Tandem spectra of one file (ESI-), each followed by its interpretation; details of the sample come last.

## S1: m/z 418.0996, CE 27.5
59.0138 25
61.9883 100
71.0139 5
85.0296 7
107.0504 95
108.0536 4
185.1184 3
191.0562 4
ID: Fragment formulas: 107.0504 C7H7O-, 59.0138 C2H3O2-. Precursor ion composition C16H20NO12-; no structure assigned.

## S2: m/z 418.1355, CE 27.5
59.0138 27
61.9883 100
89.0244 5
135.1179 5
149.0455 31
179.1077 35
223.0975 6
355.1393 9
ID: Precursor ion composition C17H24NO11-; no structure assigned.

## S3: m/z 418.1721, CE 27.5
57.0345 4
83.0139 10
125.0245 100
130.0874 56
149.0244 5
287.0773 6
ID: Level 4: C18H28NO10-.

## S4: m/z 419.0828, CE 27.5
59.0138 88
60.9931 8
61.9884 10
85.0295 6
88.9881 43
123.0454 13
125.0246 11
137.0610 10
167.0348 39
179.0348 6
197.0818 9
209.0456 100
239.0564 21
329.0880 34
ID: Main product ions: 209.0456 C10H9O5-, 167.0348 C8H7O4-, 88.9881 C2HO4-, 59.0138 C2H3O2-. Ion formula probably C16H19O13-. Confidence 0.58.

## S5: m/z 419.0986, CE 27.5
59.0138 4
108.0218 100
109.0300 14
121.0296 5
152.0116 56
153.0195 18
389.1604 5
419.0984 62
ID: Main product ions: 153.0195 C7H5O4-, 121.0296 C7H5O2-, 109.0300 C6H5O2-, 59.0138 C2H3O2-. C20H19O10-; most likely C20H20O10 as [M-H]-. No structure assigned. Likely class: Organooxygen compounds. Confidence 1.00.
Ranked candidates for C20H20O10 [M-H]-: 47% O=C(OCC1OC(Oc2ccc(O)c(C(=O)O)c2)C(O)C(O)C1O)c1ccccc1; 53% none of these

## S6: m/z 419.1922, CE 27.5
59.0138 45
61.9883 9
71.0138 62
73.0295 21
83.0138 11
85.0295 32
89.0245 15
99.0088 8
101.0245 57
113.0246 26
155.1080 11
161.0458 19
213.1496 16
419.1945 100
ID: Fragment formulas: 101.0245 C4H5O3-, 85.0295 C4H5O2-, 71.0138 C3H3O2-, 59.0138 C2H3O2-. The ion is C19H31O10-. Confidence 1.00.

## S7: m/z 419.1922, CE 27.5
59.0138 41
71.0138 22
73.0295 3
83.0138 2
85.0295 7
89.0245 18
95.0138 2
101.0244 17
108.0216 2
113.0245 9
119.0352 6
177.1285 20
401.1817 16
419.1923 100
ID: Level 3: related to the [M-H]- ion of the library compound, CC1=C(COC2OC(CO)C(O)C(O)C2O)C(C(CO)C(=O)O)CC1, with +C3H6O (+58.0419 Da). (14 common, 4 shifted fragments) That gives C19H32O10 ([M-H]-). The scaffold is a hypothesis.

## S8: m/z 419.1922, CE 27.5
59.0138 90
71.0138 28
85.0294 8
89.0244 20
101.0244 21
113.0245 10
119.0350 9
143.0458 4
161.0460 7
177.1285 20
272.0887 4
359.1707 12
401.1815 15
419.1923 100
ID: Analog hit: a known compound | CC1=C(COC2OC(CO)C(O)C(O)C2O)C(C(CO)C(=O)O)CC1 | [M-H]- | delta +58.0419 | +C3H6O. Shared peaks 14, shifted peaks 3. That gives C19H32O10 ([M-H]-). The link is tentative.

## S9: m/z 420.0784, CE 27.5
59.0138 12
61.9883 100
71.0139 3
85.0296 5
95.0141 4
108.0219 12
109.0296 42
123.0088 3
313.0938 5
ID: Formula only (level 4): ion C15H18NO13-; adduct uncertain.

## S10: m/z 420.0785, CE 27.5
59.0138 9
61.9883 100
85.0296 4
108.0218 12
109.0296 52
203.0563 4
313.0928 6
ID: The ion is best explained as C15H18NO13-.

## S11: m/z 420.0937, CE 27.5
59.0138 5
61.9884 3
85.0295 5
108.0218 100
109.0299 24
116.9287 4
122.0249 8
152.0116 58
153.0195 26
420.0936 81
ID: Fragment formulas: 153.0195 C7H5O4-, 122.0249 C6H4NO2-, 109.0299 C6H5O2-, 85.0295 C4H5O2-, 59.0138 C2H3O2-. Formula only (level 4): C19H19NO10, [M-H]-.

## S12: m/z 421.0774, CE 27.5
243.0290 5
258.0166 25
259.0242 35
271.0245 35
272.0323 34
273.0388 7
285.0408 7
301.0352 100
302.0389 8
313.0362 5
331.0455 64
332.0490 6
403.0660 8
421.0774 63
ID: Peaks explained: 313.0362 C16H9O7-, 301.0352 C15H9O7-, 285.0408 C15H9O6-. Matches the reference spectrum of Mangiferin. Formula C19H18O11, ion [M-H]-, structure OC1C(c2c(O)cc3oc4cc(O)c(O)cc4c(=O)c3c2O)OC(CO)C(O)C1O. Alternative with the same formula: Isomangiferin (O=c1c2cc(O)c(O)cc2oc2c(C3OC(CO)C(O)C(O)C3O)c(O)cc(O)c12). Compound class: Organoheterocyclic compounds > Benzopyrans.

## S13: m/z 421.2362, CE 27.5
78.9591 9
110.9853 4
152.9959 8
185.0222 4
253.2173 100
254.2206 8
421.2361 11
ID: Peaks explained: 253.2173 C16H29O2-, 78.9591 O3P-. C20H38O7P-; most likely C20H39O7P as [M-H]-. No structure assigned. Likely class: Glycerophospholipids. Confidence 0.97.
Ranked candidates for C20H39O7P [M-H]-: 17% CCCCCCC=CCCCCCCCC(=O)OCC(O)COP(=O)(O)OC (in silico); 4% CCCCCCC=CCCCCCCCC(=O)OC(CO)COP(=O)(O)OC (in silico); 79% none of these

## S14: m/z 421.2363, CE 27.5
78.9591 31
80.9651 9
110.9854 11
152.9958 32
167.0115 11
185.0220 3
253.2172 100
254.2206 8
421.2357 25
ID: C20H38O7P-; most likely C20H39O7P as [M-H]-. No structure assigned. Confidence 0.97.
Ranked candidates for C20H39O7P [M-H]-: 17% CCCCCCC=CCCCCCCCC(=O)OCC(O)COP(=O)(O)OC (in silico); 4% CCCCCCC=CCCCCCCCC(=O)OC(CO)COP(=O)(O)OC (in silico); 79% none of these

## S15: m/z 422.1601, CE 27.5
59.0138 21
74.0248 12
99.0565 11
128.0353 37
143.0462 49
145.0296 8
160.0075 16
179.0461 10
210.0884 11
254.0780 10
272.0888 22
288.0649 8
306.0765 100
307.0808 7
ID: C16H28N3O8S-; most likely C16H29N3O8S as [M-H]-. No structure assigned. Likely class: Carboxylic acids and derivatives. Confidence 0.90.

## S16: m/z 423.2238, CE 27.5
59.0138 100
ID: The ion is best explained as C19H35O10-.

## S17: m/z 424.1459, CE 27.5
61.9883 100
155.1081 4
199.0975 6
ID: Level 4: C16H26NO12-.

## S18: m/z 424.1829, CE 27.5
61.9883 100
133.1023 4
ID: The ion is C17H30NO11-. Confidence 0.98.

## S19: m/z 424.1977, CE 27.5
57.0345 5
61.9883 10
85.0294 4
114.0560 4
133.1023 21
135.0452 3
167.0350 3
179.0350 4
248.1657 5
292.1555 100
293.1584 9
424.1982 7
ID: Fragment formulas: 292.1555 C16H22NO4-, 248.1657 C15H22NO2-, 179.0350 C9H7O4-, 133.1023 C10H13-, 85.0294 C4H5O2-, 57.0345 C3H5O-. C21H30NO8-; most likely C21H31NO8 as [M-H]-. No structure assigned. Confidence 0.95.

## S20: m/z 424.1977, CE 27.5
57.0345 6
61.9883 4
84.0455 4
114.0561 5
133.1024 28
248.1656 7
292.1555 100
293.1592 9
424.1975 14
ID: C21H30NO8-; most likely C21H31NO8 as [M-H]-. No structure assigned. Confidence 0.95.

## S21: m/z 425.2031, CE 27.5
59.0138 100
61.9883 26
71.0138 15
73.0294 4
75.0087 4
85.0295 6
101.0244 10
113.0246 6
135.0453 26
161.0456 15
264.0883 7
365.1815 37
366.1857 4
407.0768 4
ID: The ion is C18H33O11-. Confidence 1.00.

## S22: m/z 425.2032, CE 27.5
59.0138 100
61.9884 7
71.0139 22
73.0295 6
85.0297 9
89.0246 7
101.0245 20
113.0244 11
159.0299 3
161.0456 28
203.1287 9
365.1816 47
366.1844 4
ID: Peaks explained: 365.1816 C16H29O9-, 161.0456 C6H9O5-, 113.0244 C5H5O3-, 101.0245 C4H5O3-, 71.0139 C3H3O2-, 59.0138 C2H3O2-. The ion is C18H33O11-. Confidence 1.00.

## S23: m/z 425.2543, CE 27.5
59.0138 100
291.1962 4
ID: The ion is C23H37O7-. Confidence 0.97.

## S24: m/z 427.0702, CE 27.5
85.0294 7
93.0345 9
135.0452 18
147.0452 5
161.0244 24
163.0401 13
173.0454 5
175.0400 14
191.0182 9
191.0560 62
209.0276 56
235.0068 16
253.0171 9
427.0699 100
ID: Fragment formulas: 209.0276 C10H9O3S-, 191.0560 C7H11O6-, 161.0244 C9H5O3-, 135.0452 C8H7O2-. The ion is C18H19O10S-. Likely class: Organooxygen compounds. Confidence 0.93.

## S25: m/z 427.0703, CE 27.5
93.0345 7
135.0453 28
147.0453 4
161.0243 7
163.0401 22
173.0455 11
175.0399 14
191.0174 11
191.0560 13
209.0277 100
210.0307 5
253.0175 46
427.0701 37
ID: C18H19O10S-; most likely C18H20O10S as [M-H]-. No structure assigned. Likely class: Organooxygen compounds. Confidence 0.91.

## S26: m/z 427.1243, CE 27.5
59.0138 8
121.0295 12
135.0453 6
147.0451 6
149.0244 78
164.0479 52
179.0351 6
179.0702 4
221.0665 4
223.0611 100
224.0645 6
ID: Main product ions: 223.0611 C11H11O5-, 149.0244 C8H5O3-. C19H23O11-; most likely C19H24O11 as [M-H]-. No structure assigned. Confidence 0.99.

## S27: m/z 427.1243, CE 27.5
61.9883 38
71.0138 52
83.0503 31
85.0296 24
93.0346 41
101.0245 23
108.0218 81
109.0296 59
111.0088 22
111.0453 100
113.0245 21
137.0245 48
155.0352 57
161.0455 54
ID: Main product ions: 161.0455 C6H9O5-, 155.0352 C7H7O4-, 111.0453 C6H7O2-, 109.0296 C6H5O2-. Ion formula probably C19H23O11-. Confidence 0.76.

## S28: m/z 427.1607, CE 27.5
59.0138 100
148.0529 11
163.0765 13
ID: The ion is C20H27O10-. Confidence 0.99.

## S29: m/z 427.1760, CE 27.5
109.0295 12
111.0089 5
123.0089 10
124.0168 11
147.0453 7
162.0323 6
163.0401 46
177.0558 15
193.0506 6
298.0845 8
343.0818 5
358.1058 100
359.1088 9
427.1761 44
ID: Fragment formulas: 177.0558 C10H9O3-, 163.0401 C9H7O3-, 147.0453 C9H7O2-, 109.0295 C6H5O2-. C24H27O7-; most likely C24H28O7 as [M-H]-. No structure assigned. Confidence 1.00.

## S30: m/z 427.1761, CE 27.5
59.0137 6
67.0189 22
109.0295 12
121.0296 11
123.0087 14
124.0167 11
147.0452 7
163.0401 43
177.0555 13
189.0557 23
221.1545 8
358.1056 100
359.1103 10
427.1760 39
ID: C24H27O7-; most likely C24H28O7 as [M-H]-. No structure assigned. Confidence 1.00.

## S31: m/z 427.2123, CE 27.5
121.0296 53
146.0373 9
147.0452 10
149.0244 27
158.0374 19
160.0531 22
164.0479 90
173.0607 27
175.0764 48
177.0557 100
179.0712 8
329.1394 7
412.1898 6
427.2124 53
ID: C25H31O6-; most likely C25H32O6 as [M-H]-. No structure assigned. Confidence 0.99.
Ranked candidates for C25H32O6 [M-H]-: 19% COc1cc(C2OCC(Cc3ccc(OCC=C(C)C)c(OC)c3)C2CO)ccc1O (in silico); 3% COc1cc(CC2COC(c3ccc(OCC=C(C)C)c(OC)c3)C2CO)ccc1O (in silico); 78% none of these

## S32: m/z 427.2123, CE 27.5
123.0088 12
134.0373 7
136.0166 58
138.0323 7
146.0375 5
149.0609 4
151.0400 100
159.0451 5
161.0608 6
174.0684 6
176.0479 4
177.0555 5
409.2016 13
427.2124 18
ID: Fragment formulas: 161.0608 C10H9O2-, 151.0400 C8H7O3-. C25H31O6-; most likely C25H32O6 as [M-H]-. No structure assigned. Likely class: Furanoid lignans. Confidence 0.99.

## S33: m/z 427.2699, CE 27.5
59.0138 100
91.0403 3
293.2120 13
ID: The ion is C23H39O7-. Confidence 1.00.

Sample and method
Source given for the study: Zanthoxylum armatum
Acquired on: Q Exactive
Data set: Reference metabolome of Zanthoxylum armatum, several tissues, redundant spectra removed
